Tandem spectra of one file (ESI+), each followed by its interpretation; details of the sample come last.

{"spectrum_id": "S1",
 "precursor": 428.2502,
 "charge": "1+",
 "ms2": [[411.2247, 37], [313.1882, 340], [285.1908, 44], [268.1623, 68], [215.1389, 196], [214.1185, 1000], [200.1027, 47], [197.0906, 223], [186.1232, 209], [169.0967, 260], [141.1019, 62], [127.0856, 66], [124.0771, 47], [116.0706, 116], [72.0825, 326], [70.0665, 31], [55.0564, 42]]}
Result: Likely formula C19H33N5O6 ([M+H]+, ion C19H34N5O6+). Likely class: Carboxylic acids and derivatives. Retention 352 s.
Annotated peaks: m/z 313.1882 C14H25N4O4+; m/z 268.1623 C8H22N5O5+; m/z 215.1389 C10H19N2O3+; m/z 214.1185 C9H16N3O3+; m/z 200.1027 C8H14N3O3+; m/z 186.1232 C8H16N3O2+; m/z 169.0967 C8H13N2O2+; m/z 141.1019 C7H13N2O+; m/z 124.0771 C7H10NO+; m/z 116.0706 C5H10NO2+
Structure candidates for C19H33N5O6 [M+H]+, most likely first: CC(C)C(N)C(=O)NC(CC(N)=O)C(=O)NC(C(=O)N1CCCC1C(=O)O)C(C)C (in silico): 10%; CC(C)C(NC(=O)C(N)CC(N)=O)C(=O)NC(C(=O)N1CCCC1C(=O)O)C(C)C (in silico): 6%; other: 84%

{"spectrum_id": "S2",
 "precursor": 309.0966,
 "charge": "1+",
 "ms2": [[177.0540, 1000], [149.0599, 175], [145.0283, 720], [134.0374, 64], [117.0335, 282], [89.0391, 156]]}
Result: Ion formula C15H17O7+; adduct and structure open. Likely class: Cinnamic acids and derivatives. Possibly formed in the source. Retention 354 s.
Annotated peaks: m/z 177.0540 C10H9O3+; m/z 149.0599 C9H9O2+; m/z 145.0283 C9H5O2+; m/z 117.0335 C8H5O+; m/z 89.0391 C7H5+

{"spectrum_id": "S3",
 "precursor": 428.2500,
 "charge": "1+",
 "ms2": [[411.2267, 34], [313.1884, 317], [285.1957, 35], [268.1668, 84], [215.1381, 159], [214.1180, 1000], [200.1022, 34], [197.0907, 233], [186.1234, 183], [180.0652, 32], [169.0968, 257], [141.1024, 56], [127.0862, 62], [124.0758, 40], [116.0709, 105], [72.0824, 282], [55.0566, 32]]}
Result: Likely formula C19H33N5O6 ([M+H]+, ion C19H34N5O6+). Likely class: Carboxylic acids and derivatives. Retention 354 s.
Annotated peaks: m/z 313.1884 C14H25N4O4+; m/z 268.1668 C13H22N3O3+; m/z 214.1180 C9H16N3O3+; m/z 186.1234 C8H16N3O2+; m/z 169.0968 C8H13N2O2+; m/z 141.1024 C7H13N2O+; m/z 127.0862 C6H11N2O+; m/z 124.0758 C7H10NO+; m/z 116.0709 C5H10NO2+
Structure candidates for C19H33N5O6 [M+H]+, most likely first: CC(C)C(N)C(=O)NC(CC(N)=O)C(=O)NC(C(=O)N1CCCC1C(=O)O)C(C)C (in silico): 10%; CC(C)C(NC(=O)C(N)CC(N)=O)C(=O)NC(C(=O)N1CCCC1C(=O)O)C(C)C (in silico): 6%; other: 84%

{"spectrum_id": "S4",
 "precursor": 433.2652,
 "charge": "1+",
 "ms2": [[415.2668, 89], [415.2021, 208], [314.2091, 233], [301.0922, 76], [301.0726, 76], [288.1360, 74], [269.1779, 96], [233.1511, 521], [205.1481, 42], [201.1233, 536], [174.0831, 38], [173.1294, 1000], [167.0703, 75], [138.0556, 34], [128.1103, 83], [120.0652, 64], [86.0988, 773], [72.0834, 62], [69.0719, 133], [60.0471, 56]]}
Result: Likely formula C19H36N4O7 ([M+H]+, ion C19H37N4O7+). Retention 361 s.
Annotated peaks: m/z 314.2091 C15H28N3O4+; m/z 269.1779 C16H21N4+; m/z 233.1511 C10H21N2O4+; m/z 201.1233 C9H17N2O3+; m/z 173.1294 C8H17N2O2+; m/z 167.0703 C9H11O3+; m/z 120.0652 C4H10NO3+
Structure candidates for C19H36N4O7 [M+H]+, most likely first: CC(C)CC(NC(=O)C(NC(=O)C(N)C(C)O)C(C)C)C(=O)NC(C(=O)O)C(C)O (in silico): 8%; CCC(C)C(NC(=O)C(NC(=O)C(N)C(C)O)C(C)C)C(=O)NC(C(=O)O)C(C)O (in silico): 3%; other: 89%

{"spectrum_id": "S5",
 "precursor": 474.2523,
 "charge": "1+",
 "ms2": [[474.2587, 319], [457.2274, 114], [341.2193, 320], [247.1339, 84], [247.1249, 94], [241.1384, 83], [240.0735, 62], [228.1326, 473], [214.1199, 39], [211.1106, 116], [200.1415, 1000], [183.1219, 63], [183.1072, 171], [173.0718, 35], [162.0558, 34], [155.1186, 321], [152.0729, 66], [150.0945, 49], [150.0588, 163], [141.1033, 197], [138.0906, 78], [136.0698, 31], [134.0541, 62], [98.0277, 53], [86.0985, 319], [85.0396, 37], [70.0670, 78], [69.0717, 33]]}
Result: Likely formula C20H35N5O8 ([M+H]+, ion C20H36N5O8+). Retention 363 s.
Annotated peaks: m/z 474.2587 precursor; m/z 457.2274 C20H33N4O8+ (loss of NH3); m/z 247.1339 C15H19O3+; m/z 247.1249 C17H15N2+; m/z 228.1326 C5H18N5O5+; m/z 211.1106 C13H13N3+•; m/z 155.1186 C8H15N2O+; m/z 141.1033 C7H13N2O+

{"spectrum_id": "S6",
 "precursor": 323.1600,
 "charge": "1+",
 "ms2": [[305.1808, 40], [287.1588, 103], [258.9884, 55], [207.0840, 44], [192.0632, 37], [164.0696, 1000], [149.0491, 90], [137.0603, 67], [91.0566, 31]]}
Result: Likely formula C16H22N2O5 ([M+H]+, ion C16H23N2O5+). Likely class: Carboxylic acids and derivatives. Retention 368 s.
Annotated peaks: m/z 137.0603 C8H9O2+

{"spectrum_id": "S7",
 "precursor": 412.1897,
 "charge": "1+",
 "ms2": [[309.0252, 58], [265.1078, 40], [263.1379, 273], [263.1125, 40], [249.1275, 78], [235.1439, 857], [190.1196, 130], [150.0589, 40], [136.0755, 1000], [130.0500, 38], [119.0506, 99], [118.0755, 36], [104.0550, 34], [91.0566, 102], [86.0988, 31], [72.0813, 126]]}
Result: Likely formula C19H29N3O5S ([M+H]+, ion C19H30N3O5S+). Retention 368 s.
Annotated peaks: m/z 265.1078 C14H17O5+; m/z 263.1379 C14H19N2O3+; m/z 263.1125 C15H19O2S+; m/z 235.1439 C13H19N2O2+; m/z 190.1196 C7H16N3O3+; m/z 150.0589 C5H12NO2S+; m/z 136.0755 C8H10NO+; m/z 119.0506 C8H7O+; m/z 72.0813 C4H10N+
Structure candidates for C19H29N3O5S [M+H]+, most likely first: Tyr-Val-Met, CSCCC(NC(=O)C(NC(=O)C(N)Cc1ccc(O)cc1)C(C)C)C(=O)O: 45%; other: 55%

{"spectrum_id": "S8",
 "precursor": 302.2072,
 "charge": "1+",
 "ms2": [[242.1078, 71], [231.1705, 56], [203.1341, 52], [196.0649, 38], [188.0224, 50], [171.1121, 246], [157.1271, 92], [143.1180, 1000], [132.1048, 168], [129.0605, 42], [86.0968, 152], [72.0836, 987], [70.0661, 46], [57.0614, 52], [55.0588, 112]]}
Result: Ion formula C14H28N3O4+; adduct and structure open. Another ion of the same compound would help confirm this. Retention 371 s.
Annotated peaks: m/z 231.1705 C11H23N2O3+ (loss of C3H5NO); m/z 171.1121 C8H15N2O2+; m/z 143.1180 C7H15N2O+; m/z 86.0968 C5H12N+; m/z 70.0661 C4H8N+

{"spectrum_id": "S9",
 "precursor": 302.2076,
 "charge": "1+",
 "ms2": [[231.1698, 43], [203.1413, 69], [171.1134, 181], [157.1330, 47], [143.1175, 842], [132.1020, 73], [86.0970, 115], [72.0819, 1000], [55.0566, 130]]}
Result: Likely formula C14H27N3O4 ([M+H]+, ion C14H28N3O4+). Retention 372 s.
Annotated peaks: m/z 231.1698 C11H23N2O3+ (loss of C3H5NO); m/z 171.1134 C8H15N2O2+; m/z 157.1330 C8H17N2O+; m/z 143.1175 C7H15N2O+; m/z 132.1020 C6H14NO2+; m/z 86.0970 C5H12N+; m/z 72.0819 C4H10N+
Structure candidates for C14H27N3O4 [M+H]+, most likely first: Ala-Val-Ile, CCC(C)C(NC(=O)C(NC(=O)C(C)N)C(C)C)C(=O)O: 17%; Ala-Val-Leu, CC(C)CC(NC(=O)C(NC(=O)C(C)N)C(C)C)C(=O)O: 12%; other: 71%

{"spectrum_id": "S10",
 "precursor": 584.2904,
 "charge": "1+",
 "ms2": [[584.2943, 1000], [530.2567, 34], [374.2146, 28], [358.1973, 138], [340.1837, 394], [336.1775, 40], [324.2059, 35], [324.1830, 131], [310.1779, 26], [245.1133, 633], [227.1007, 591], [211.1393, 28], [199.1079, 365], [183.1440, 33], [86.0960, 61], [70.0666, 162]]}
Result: Likely formula C26H41N5O10 ([M+H]+, ion C26H42N5O10+). Likely class: Polypeptides. Retention 373 s.
Annotated peaks: m/z 584.2943 precursor; m/z 358.1973 C16H28N3O6+; m/z 340.1837 C11H26N5O7+; m/z 336.1775 C13H26N3O7+; m/z 324.1830 C17H26NO5+; m/z 310.1779 C15H24N3O4+; m/z 245.1133 C10H17N2O5+; m/z 211.1393 C6H19N4O4+; m/z 199.1079 C9H15N2O3+; m/z 86.0960 C5H12N+

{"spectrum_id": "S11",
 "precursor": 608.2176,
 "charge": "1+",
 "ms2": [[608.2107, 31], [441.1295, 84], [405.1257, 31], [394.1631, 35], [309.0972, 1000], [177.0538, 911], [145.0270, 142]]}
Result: Likely formula C25H34O16 ([M+NH4]+, ion C25H38NO16+). Likely class: Cinnamic acids and derivatives. Retention 373 s.
Annotated peaks: m/z 309.0972 C15H17O7+; m/z 177.0538 C10H9O3+
Structure candidates for C25H34O16 [M+NH4]+, most likely first: COc1cc(C=CC(=O)OCC2OC(OC3C(O)COC(OC(CO)C(O)C(O)C=O)C3O)C(O)C2O)ccc1O: 5%; COc1cc(C=CC(=O)OCC2OC(OC3C(O)COC(OC4COC(O)C(O)C4O)C3O)C(O)C2O)ccc1O: 5%; other: 90%

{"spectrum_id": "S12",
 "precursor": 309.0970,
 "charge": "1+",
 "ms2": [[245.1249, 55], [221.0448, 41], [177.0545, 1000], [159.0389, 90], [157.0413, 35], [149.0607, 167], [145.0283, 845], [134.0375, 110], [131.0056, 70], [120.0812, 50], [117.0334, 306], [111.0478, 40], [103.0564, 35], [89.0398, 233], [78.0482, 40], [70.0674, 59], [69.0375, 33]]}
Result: Ion formula C15H17O7+; adduct and structure open. Likely class: Cinnamic acids and derivatives. Possibly formed in the source. Retention 375 s.
Annotated peaks: m/z 221.0448 C11H9O5+ (loss of C4H8O2); m/z 177.0545 C10H9O3+; m/z 149.0607 C9H9O2+; m/z 145.0283 C9H5O2+; m/z 134.0375 C8H6O2+•; m/z 117.0334 C8H5O+; m/z 89.0398 C7H5+

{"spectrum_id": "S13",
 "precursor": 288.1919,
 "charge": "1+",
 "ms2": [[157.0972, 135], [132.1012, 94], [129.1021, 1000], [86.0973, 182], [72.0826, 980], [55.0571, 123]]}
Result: Likely formula C13H25N3O4 ([M+H]+, ion C13H26N3O4+). Likely class: Carboxylic acids and derivatives. Retention 377 s.
Annotated peaks: m/z 157.0972 C7H13N2O2+; m/z 132.1012 C6H14NO2+; m/z 129.1021 C6H13N2O+; m/z 86.0973 C5H12N+
Structure candidates for C13H25N3O4 [M+H]+, most likely first: Gly-Val-Leu, CC(C)CC(NC(=O)C(NC(=O)CN)C(C)C)C(=O)O: 32%; Gly-Val-Ile, CCC(C)C(NC(=O)C(NC(=O)CN)C(C)C)C(=O)O: 7%; other: 61%

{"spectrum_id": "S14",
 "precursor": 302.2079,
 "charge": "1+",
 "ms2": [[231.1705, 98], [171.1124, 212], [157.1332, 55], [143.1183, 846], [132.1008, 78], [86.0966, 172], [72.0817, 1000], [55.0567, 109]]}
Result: Likely formula C14H27N3O4 ([M+H]+, ion C14H28N3O4+). Retention 379 s.
Annotated peaks: m/z 231.1705 C11H23N2O3+ (loss of C3H5NO); m/z 171.1124 C8H15N2O2+; m/z 157.1332 C8H17N2O+; m/z 143.1183 C7H15N2O+; m/z 86.0966 C5H12N+; m/z 72.0817 C4H10N+
Structure candidates for C14H27N3O4 [M+H]+, most likely first: Ala-Val-Ile, CCC(C)C(NC(=O)C(NC(=O)C(C)N)C(C)C)C(=O)O: 18%; Ala-Val-Leu, CC(C)CC(NC(=O)C(NC(=O)C(C)N)C(C)C)C(=O)O: 12%; other: 70%

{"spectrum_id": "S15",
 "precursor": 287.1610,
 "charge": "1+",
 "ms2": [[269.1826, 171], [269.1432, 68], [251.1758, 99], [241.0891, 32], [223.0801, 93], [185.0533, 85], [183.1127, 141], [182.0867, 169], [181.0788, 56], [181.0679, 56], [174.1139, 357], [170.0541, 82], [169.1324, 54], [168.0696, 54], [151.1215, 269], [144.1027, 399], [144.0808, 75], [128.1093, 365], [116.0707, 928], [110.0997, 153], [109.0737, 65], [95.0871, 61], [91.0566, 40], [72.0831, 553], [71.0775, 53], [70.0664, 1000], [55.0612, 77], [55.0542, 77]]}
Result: Likely formula C13H22N2O5 ([M+H]+, ion C13H23N2O5+). Likely class: Carboxylic acids and derivatives. Retention 381 s.
Annotated peaks: m/z 183.1127 C9H15N2O2+; m/z 174.1139 C8H16NO3+; m/z 144.1027 C7H14NO2+; m/z 144.0808 C10H10N+; m/z 116.0707 C5H10NO2+; m/z 70.0664 C4H8N+; m/z 55.0542 C4H7+

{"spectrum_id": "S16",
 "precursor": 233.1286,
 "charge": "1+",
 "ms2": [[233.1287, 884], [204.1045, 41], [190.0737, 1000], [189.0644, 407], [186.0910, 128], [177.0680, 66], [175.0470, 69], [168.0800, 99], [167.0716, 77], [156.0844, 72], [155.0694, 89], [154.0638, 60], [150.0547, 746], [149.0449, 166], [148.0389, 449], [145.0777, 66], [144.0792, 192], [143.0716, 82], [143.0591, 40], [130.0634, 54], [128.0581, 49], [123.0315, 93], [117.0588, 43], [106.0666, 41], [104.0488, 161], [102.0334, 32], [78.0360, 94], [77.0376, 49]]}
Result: Likely formula C13H16N2O2 ([M+H]+, ion C13H17N2O2+). Retention 386 s.
Annotated peaks: m/z 233.1287 precursor; m/z 190.0737 C10H10N2O2+•; m/z 186.0910 C12H12NO+ (loss of CH5NO); m/z 168.0800 C12H10N+ (loss of CH7NO2); m/z 150.0547 C8H8NO2+ (loss of C5H9N); m/z 148.0389 C8H6NO2+ (loss of C5H11N); m/z 104.0488 C7H6N+; m/z 77.0376 C6H5+
Structure candidates for C13H16N2O2 [M+H]+, most likely first: Cc1nc(CC(C)C)n2ccc(C(=O)O)cc12: 27%; Cc1nc(CC(C)C)n2cc(C(=O)O)ccc12: 14%; Cc1nc(CC(C)C)n2c(C(=O)O)cccc12: 4%; other: 55%

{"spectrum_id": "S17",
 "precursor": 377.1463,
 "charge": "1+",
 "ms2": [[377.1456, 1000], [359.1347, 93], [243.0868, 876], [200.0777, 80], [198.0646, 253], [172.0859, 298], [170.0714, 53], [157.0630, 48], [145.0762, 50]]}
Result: [M+H]+ of Riboflavin (C17H20N4O6); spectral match. Cc1cc2nc3c(=O)[nH]c(=O)nc-3n(CC(O)C(O)C(O)CO)c2cc1C. Class: Organoheterocyclic compounds / Pteridines and derivatives. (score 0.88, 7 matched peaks). Retention 386 s.
Annotated peaks: m/z 377.1456 precursor; m/z 359.1347 C17H19N4O5+ (loss of H2O); m/z 198.0646 C8H10N2O4+•

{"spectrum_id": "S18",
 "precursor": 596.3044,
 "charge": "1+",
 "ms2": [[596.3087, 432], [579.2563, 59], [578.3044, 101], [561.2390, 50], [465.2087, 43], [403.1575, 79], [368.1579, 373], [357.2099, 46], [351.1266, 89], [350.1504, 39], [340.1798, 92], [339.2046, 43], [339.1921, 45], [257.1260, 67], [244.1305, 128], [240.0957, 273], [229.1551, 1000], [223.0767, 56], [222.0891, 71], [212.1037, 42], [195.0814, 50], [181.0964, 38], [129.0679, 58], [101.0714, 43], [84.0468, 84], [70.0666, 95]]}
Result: Likely formula C26H41N7O9 ([M+H]+, ion C26H42N7O9+). Likely class: Polypeptides. Retention 386 s.
Annotated peaks: m/z 596.3087 precursor; m/z 465.2087 C20H29N6O7+; m/z 368.1579 C15H22N5O6+; m/z 351.1266 C10H19N6O8+; m/z 257.1260 C10H17N4O4+; m/z 229.1551 C11H21N2O3+; m/z 223.0767 C15H11O2+; m/z 212.1037 C9H14N3O3+; m/z 195.0814 C14H11O+; m/z 101.0714 C4H9N2O+

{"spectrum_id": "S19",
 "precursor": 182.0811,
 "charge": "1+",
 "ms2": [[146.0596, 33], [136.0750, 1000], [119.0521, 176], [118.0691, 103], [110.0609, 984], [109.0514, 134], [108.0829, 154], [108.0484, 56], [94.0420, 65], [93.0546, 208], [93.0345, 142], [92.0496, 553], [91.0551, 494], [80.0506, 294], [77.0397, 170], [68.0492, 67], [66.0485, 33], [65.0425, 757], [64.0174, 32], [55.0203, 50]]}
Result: Likely formula C9H11NO3 ([M+H]+, ion C9H12NO3+). Retention 388 s.
Annotated peaks: m/z 136.0750 C8H10NO+ (loss of CH2O2); m/z 110.0609 C6H8NO+ (loss of C3H4O2); m/z 109.0514 C6H7NO+•; m/z 93.0345 C6H5O+ (loss of C3H7NO2); m/z 92.0496 C6H6N+ (loss of C3H6O3); m/z 91.0551 C7H7+ (loss of C2H5NO3); m/z 80.0506 C5H6N+; m/z 77.0397 C6H5+; m/z 68.0492 C4H6N+

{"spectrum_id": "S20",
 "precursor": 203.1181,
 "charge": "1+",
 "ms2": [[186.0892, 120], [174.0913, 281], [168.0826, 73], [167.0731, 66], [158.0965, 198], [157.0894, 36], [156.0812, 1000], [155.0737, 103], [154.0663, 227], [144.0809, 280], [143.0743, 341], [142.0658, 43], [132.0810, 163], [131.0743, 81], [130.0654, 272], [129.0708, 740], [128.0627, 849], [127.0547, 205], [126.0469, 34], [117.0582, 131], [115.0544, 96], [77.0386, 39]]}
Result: Level 3: related to the [M+H]+ ion of a known compound, COC(=O)C1(C)NCCc2c1[nH]c1ccccc21, with -C2H2O (-42.0106 Da). So [M+H]+ of C12H14N2O. The formula is firmer than the structure. Retention 388 s.
Annotated peaks: m/z 174.0913 C11H12NO+ (loss of CH3N); m/z 158.0965 C11H12N+ (loss of CH3NO); m/z 156.0812 C11H10N+ (loss of CH5NO); m/z 155.0737 C11H9N+•; m/z 154.0663 C11H8N+ (loss of CH7NO); m/z 144.0809 C10H10N+ (loss of C2H5NO); m/z 143.0743 C10H9N+•; m/z 142.0658 C10H8N+ (loss of C2H7NO); m/z 129.0708 C10H9+ (loss of C2H6N2O); m/z 128.0627 C10H8+•; m/z 127.0547 C10H7+ (loss of C2H8N2O); m/z 117.0582 C8H7N+•; m/z 115.0544 C9H7+ (loss of C3H8N2O)

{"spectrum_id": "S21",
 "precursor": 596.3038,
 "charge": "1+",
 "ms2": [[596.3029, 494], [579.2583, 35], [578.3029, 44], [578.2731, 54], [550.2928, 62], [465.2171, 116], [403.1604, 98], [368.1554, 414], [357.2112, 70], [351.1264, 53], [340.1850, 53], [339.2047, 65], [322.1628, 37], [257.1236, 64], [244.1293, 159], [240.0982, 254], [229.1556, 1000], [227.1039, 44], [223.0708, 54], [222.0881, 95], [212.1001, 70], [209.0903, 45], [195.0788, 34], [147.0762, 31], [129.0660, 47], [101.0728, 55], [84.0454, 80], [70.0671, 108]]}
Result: Likely formula C26H41N7O9 ([M+H]+, ion C26H42N7O9+). Likely class: Polypeptides. Retention 388 s.
Annotated peaks: m/z 596.3029 precursor; m/z 465.2171 C25H29N4O5+; m/z 351.1264 C10H19N6O8+; m/z 244.1293 C10H18N3O4+; m/z 229.1556 C11H21N2O3+; m/z 222.0881 C10H12N3O3+; m/z 129.0660 C5H9N2O2+; m/z 84.0454 C4H6NO+

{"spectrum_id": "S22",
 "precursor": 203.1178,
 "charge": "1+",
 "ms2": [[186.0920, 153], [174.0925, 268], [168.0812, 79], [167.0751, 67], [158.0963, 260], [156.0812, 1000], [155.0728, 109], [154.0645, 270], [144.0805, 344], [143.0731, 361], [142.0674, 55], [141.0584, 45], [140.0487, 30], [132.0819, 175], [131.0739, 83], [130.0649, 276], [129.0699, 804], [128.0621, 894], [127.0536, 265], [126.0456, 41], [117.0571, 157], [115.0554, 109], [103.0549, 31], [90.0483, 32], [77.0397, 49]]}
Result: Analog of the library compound (COC(=O)C1(C)NCCc2c1[nH]c1ccccc21); mass difference -42.0106, -C2H2O. Likely C12H14N2O, observed as [M+H]+. The formula is firmer than the structure. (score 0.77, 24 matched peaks). Retention 389 s.
Annotated peaks: m/z 186.0920 C12H12NO+ (loss of NH3); m/z 174.0925 C11H12NO+ (loss of CH3N); m/z 168.0812 C12H10N+ (loss of H2O + NH3); m/z 158.0963 C11H12N+ (loss of CH3NO); m/z 156.0812 C11H10N+ (loss of CH5NO); m/z 155.0728 C11H9N+•; m/z 154.0645 C11H8N+ (loss of CH7NO); m/z 144.0805 C10H10N+ (loss of C2H5NO); m/z 143.0731 C10H9N+•; m/z 140.0487 C10H6N+ (loss of C2H9NO); m/z 129.0699 C10H9+ (loss of C2H6N2O); m/z 128.0621 C10H8+•; m/z 127.0536 C10H7+ (loss of C2H8N2O); m/z 117.0571 C8H7N+•; m/z 115.0554 C9H7+ (loss of C3H8N2O); m/z 103.0549 C8H7+

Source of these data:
Source given for the study: vinegar
Instrument: Agilent 5977B,  TripleTOF5600
Material: commercial vinegar
Study: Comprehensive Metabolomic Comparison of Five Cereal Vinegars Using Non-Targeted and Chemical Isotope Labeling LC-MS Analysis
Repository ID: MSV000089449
